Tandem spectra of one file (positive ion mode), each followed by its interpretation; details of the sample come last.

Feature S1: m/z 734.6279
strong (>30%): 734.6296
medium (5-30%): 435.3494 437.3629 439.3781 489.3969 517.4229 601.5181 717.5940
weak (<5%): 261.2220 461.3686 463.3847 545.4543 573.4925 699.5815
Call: The ion is C45H84NO6+. Class: Glycerolipids. Eluted at 9.0 min.
Fragment ions: 261.2220 C18H29O+; 435.3494 C27H47O4+; 437.3629 C27H49O4+; 439.3781 C27H51O4+; 489.3969 C31H53O4+; 517.4229 C33H57O4+; 545.4543 C35H61O4+; 601.5181 C39H69O4+; 734.6296 C45H84NO6+ precursor

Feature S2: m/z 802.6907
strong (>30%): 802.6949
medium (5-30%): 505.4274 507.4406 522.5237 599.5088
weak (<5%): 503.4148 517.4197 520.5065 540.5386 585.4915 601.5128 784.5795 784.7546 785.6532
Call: The ion is C50H92NO6+. Class: Glycerolipids. Eluted at 9.5 min.
Fragment ions: 505.4274 C32H57O4+; 507.4406 C32H59O4+; 520.5065 C34H66NO2+; 522.5237 C34H68NO2+; 585.4915 C38H65O4+; 802.6949 C50H92NO6+ precursor

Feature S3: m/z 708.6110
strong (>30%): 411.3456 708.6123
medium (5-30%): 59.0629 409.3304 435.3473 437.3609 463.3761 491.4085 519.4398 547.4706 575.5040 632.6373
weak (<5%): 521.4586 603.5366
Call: Lipid: TG 40:2 (C43H78O6, [M+NH4]+). Eluted at 8.9 min.
Fragment ions: 409.3304 C25H45O4+; 411.3456 C25H47O4+; 435.3473 C27H47O4+; 437.3609 C27H49O4+; 463.3761 C29H51O4+; 491.4085 C31H55O4+; 519.4398 C33H59O4+; 521.4586 C33H61O4+; 547.4706 C35H63O4+; 575.5040 C37H67O4+; 603.5366 C39H71O4+; 708.6123 C43H82NO6+ precursor

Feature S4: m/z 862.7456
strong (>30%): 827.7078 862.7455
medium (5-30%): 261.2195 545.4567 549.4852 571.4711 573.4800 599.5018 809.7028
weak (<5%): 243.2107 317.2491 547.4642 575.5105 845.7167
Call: Likely formula C53H96O7 ([M+NH4]+, ion C53H100NO7+). Eluted at 9.0 min.
Fragment ions: 545.4567 C35H61O4+; 549.4852 C35H65O4+; 809.7028 C53H93O5+; 827.7078 C53H95O6+; 862.7455 C53H100NO7+ precursor

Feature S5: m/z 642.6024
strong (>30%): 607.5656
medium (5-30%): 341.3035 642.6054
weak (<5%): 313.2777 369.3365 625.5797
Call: DG 18:0_18:0, C39H76O5, [M+NH4]+; diacylglycerol by its class-specific fragments. Eluted at 8.9 min.
Fragment ions: 341.3035 C21H41O3+; 607.5656 C39H75O4+; 642.6054 C39H80NO5+ precursor

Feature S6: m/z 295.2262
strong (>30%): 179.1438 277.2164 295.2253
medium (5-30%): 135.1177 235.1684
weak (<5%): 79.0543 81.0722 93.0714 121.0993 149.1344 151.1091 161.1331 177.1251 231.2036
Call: The ion is C18H31O3+. Eluted at 9.5 min.
Fragment ions: 135.1177 C10H15+; 179.1438 C12H19O+; 235.1684 C15H23O2+; 277.2164 C18H29O2+; 295.2253 C18H31O3+ precursor

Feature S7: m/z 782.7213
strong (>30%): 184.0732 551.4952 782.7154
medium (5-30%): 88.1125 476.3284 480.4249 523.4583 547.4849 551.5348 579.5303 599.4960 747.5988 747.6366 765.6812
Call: Not annotated. Eluted at 9.5 min.

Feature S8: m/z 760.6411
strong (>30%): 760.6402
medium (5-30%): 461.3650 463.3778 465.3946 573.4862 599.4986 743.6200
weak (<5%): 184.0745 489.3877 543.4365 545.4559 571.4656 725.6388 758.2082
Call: The ion is C47H86NO6+. Class: Glycerolipids. Eluted at 9.1 min.
Fragment ions: 184.0745 C12H10NO+; 461.3650 C29H49O4+; 463.3778 C29H51O4+; 465.3946 C29H53O4+; 545.4559 C35H61O4+; 573.4862 C37H65O4+; 743.6200 C47H83O6+; 760.6402 C47H86NO6+ precursor

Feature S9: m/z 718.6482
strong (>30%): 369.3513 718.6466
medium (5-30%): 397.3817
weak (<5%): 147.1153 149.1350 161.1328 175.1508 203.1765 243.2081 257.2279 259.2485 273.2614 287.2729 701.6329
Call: Level 3: CE 22:4 | C49H80O2 | [M+NH4]+. Double-bond position and branching are not determined. Eluted at 10.9 min.
Fragment ions: 369.3513 C27H45+; 397.3817 C29H49+; 718.6466 C49H84NO2+ precursor

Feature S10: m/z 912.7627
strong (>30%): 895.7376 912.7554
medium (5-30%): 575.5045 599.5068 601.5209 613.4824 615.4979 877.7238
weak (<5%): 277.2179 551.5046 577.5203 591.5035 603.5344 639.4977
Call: Level 3: C57H98O7 | [M+NH4]+ | TG 54:6;O or isomer. Sum composition; the individual chains are not resolved. Compound class: triacylglycerol. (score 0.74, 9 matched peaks). Eluted at 9.3 min.
Fragment ions: 277.2179 C18H29O2+; 599.5068 C39H67O4+; 601.5209 C39H69O4+; 603.5344 C39H71O4+; 613.4824 C39H65O5+; 615.4979 C39H67O5+; 895.7376 C57H99O7+; 912.7554 C57H102NO7+ precursor

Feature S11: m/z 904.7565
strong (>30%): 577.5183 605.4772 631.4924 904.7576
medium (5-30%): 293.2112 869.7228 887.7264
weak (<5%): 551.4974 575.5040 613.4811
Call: The ion is C55H102NO8+. Class: Glycerolipids. Eluted at 9.0 min.
Fragment ions: 293.2112 C18H29O3+; 577.5183 C37H69O4+; 605.4772 C37H65O6+; 631.4924 C39H67O6+; 869.7228 C55H97O7+; 904.7576 C55H102NO8+ precursor

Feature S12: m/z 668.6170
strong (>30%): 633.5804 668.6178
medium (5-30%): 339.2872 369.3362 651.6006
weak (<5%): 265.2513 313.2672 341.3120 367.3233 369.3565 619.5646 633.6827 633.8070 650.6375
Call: Likely formula C41H78O5 ([M+NH4]+, ion C41H82NO5+). Class: Glycerolipids. Eluted at 8.9 min.
Fragment ions: 339.2872 C21H39O3+; 369.3362 C23H45O3+; 633.5804 C41H77O4+; 668.6178 C41H82NO5+ precursor

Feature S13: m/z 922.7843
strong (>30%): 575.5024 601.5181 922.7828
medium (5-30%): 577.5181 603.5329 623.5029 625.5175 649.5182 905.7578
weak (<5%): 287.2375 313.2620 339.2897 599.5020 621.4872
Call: [M+NH4]+ of TG 56:7, C59H100O6 (rule-based lipid annotation). Eluted at 10.2 min.
Fragment ions: 287.2375 C20H31O+; 339.2897 C21H39O3+; 575.5024 C37H67O4+; 577.5181 C37H69O4+; 599.5020 C39H67O4+; 601.5181 C39H69O4+; 603.5329 C39H71O4+; 621.4872 C41H65O4+; 623.5029 C41H67O4+; 625.5175 C41H69O4+; 649.5182 C43H69O4+; 905.7578 C59H101O6+; 922.7828 C59H104NO6+ precursor

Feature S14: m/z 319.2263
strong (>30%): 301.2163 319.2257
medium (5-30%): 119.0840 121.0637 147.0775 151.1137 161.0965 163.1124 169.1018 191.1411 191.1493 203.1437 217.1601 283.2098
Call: The ion is C20H31O3+. Eluted at 9.4 min.
Fragment ions: 161.0965 C11H13O+; 163.1124 C11H15O+; 169.1018 C13H13+; 203.1437 C14H19O+; 217.1601 C15H21O+; 301.2163 C20H29O2+; 319.2257 C20H31O3+ precursor

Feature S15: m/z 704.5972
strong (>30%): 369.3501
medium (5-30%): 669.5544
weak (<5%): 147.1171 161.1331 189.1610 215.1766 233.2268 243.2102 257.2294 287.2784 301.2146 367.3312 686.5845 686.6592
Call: Lipid CE 20:5;O (C47H74O3, [M+NH4]+); chains and positions are not fixed. Eluted at 9.0 min.
Fragment ions: 301.2146 C20H29O2+; 369.3501 C27H45+

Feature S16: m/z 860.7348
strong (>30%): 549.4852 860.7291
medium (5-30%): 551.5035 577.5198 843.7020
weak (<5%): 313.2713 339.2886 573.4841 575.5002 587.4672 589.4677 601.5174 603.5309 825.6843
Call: Likely formula C53H94O7 ([M+NH4]+, ion C53H98NO7+). Eluted at 9.7 min.
Fragment ions: 549.4852 C35H65O4+; 551.5035 C35H67O4+; 575.5002 C37H67O4+; 577.5198 C37H69O4+; 601.5174 C39H69O4+; 843.7020 C53H95O7+; 860.7291 C53H98NO7+ precursor

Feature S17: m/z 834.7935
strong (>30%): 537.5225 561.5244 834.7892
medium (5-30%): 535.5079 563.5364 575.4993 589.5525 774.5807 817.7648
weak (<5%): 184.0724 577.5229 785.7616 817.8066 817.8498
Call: Likely formula C53H100O5 ([M+NH4]+, ion C53H104NO5+). Class: Glycerolipids. Eluted at 10.8 min.
Fragment ions: 535.5079 C35H67O3+; 537.5225 C35H69O3+; 561.5244 C37H69O3+; 563.5364 C37H71O3+; 589.5525 C39H73O3+; 817.7648 C53H101O5+; 834.7892 C53H104NO5+ precursor

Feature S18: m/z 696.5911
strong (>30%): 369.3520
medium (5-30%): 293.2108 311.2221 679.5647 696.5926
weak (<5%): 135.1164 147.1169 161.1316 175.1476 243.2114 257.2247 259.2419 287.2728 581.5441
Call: Likely formula C45H74O4 ([M+NH4]+, ion C45H78NO4+). Class: Steroids and steroid derivatives. Eluted at 8.8 min.
Fragment ions: 293.2108 C18H29O3+; 311.2221 C18H31O4+; 369.3520 C27H45+; 679.5647 C45H75O4+; 696.5926 C45H78NO4+ precursor

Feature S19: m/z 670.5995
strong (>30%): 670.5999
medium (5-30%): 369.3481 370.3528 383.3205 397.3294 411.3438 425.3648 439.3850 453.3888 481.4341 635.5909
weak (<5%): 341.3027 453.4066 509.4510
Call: triacylglycerol; TG 37:0; C40H76O6; [M+NH4]+. Sum composition; the individual chains are not resolved. Eluted at 8.9 min.
Fragment ions: 397.3294 C24H45O4+; 425.3648 C26H49O4+; 670.5999 C40H80NO6+ precursor

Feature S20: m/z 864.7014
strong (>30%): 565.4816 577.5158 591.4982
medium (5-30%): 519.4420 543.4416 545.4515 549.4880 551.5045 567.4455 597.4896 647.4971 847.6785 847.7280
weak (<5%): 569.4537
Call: Ion formula probably C55H94NO6+. Eluted at 9.6 min.
Fragment ions: 519.4420 C33H59O4+; 543.4416 C35H59O4+; 549.4880 C35H65O4+; 551.5045 C35H67O4+; 565.4816 C35H65O5+; 569.4537 C37H61O4+; 577.5158 C37H69O4+; 591.4982 C37H67O5+; 597.4896 C39H65O4+; 847.6785 C55H91O6+

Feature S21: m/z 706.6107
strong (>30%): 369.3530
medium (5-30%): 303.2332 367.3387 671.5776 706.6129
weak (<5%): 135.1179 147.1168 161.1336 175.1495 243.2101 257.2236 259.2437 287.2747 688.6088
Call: Lipid CE 20:4;O (C47H76O3, [M+NH4]+); chains and positions are not fixed. Eluted at 9.3 min.
Fragment ions: 303.2332 C20H31O2+; 369.3530 C27H45+; 671.5776 C47H75O2+; 706.6129 C47H80NO3+ precursor

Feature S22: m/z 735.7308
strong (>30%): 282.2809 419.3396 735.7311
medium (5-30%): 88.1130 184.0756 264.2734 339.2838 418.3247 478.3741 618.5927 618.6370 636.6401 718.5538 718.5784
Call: Not annotated. Eluted at 8.7 min.

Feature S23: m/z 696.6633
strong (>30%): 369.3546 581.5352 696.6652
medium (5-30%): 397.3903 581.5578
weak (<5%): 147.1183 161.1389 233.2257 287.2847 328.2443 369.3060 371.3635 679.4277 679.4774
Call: [M+NH4]+ of CE 20:1, C47H82O2 (rule-based lipid annotation). Double-bond position and branching are not determined. Eluted at 11.3 min.

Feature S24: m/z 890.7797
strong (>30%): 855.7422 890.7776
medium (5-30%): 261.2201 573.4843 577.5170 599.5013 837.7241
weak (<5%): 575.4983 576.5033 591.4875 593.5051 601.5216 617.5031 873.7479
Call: Likely formula C55H100O7 ([M+NH4]+, ion C55H104NO7+). Class: Glycerolipids. Eluted at 9.3 min.
Fragment ions: 261.2201 C18H29O+; 573.4843 C37H65O4+; 577.5170 C37H69O4+; 855.7422 C55H99O6+; 890.7776 C55H104NO7+ precursor

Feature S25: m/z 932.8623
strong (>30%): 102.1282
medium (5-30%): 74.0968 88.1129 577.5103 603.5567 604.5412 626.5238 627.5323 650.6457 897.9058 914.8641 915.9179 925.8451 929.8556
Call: The ion is C59H114NO6+. Class: Glycerolipids. Eluted at 10.4 min.
Fragment ions: 603.5567 C36H75O6+; 604.5412 C39H72O4+•; 650.6457 C42H84NO3+

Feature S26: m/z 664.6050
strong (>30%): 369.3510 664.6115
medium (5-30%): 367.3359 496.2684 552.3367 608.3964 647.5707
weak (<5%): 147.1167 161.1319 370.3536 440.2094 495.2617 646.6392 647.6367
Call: Level 3: CE 18:3 | C45H74O2 | [M+NH4]+. Double-bond position and branching are not determined. Eluted at 9.3 min.
Fragment ions: 367.3359 C27H43+; 369.3510 C27H45+

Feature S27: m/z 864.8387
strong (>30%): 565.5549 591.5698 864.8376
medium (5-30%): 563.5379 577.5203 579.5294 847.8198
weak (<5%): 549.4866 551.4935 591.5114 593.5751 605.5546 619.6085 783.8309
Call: Ion formula probably C55H110NO5+. Eluted at 11.2 min.
Fragment ions: 563.5379 C37H71O3+; 565.5549 C37H73O3+; 591.5698 C39H75O3+; 864.8376 C55H110NO5+ precursor

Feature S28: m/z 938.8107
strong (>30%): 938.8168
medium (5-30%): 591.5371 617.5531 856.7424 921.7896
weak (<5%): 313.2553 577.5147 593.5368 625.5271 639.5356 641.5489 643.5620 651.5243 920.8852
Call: The ion is C60H108NO6+. Class: Glycerolipids. Eluted at 10.5 min.
Fragment ions: 639.5356 C42H71O4+; 641.5489 C42H73O4+; 643.5620 C42H75O4+; 651.5243 C42H69NO4+•; 856.7424 C54H98NO6+; 921.7896 C60H105O6+; 938.8168 C60H108NO6+ precursor

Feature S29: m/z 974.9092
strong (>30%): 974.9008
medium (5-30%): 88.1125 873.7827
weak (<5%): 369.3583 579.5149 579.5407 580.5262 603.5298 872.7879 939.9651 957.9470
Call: Not annotated. Eluted at 10.9 min.

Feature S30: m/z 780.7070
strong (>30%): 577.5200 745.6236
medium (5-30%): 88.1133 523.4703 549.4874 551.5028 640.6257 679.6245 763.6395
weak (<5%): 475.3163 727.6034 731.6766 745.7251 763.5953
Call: The ion is C48H94NO6+. Class: Glycerolipids. Eluted at 9.2 min.
Fragment ions: 523.4703 C33H63O4+; 549.4874 C35H65O4+; 551.5028 C35H67O4+; 577.5200 C37H69O4+; 640.6257 C40H82NO4+; 679.6245 C43H83O5+

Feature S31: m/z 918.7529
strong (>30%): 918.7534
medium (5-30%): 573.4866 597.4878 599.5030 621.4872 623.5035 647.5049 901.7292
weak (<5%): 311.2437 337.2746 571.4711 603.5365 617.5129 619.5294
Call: Level 3: TG 56:9 | C59H96O6 | [M+NH4]+. Only the total of carbons and double bonds is known. Eluted at 9.9 min.
Fragment ions: 337.2746 C21H37O3+; 571.4711 C37H63O4+; 573.4866 C37H65O4+; 597.4878 C39H65O4+; 599.5030 C39H67O4+; 603.5365 C39H71O4+; 617.5129 C39H69O5+; 619.5294 C39H71O5+; 621.4872 C41H65O4+; 623.5035 C41H67O4+; 647.5049 C43H67O4+; 901.7292 C59H97O6+; 918.7534 C59H100NO6+ precursor

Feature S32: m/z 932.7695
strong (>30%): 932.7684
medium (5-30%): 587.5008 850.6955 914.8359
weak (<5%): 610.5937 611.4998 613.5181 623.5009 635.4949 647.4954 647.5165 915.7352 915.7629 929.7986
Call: The ion is C60H102NO6+. Class: Glycerolipids. Eluted at 10.0 min.
Fragment ions: 587.5008 C38H67O4+; 610.5937 C42H76NO+; 611.4998 C40H67O4+; 613.5181 C40H69O4+; 623.5009 C41H67O4+; 635.4949 C41H65NO4+•; 850.6955 C54H92NO6+; 932.7684 C60H102NO6+ precursor

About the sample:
Run type: pooled QC
Method: positive mode QTOF lipidomics
Title: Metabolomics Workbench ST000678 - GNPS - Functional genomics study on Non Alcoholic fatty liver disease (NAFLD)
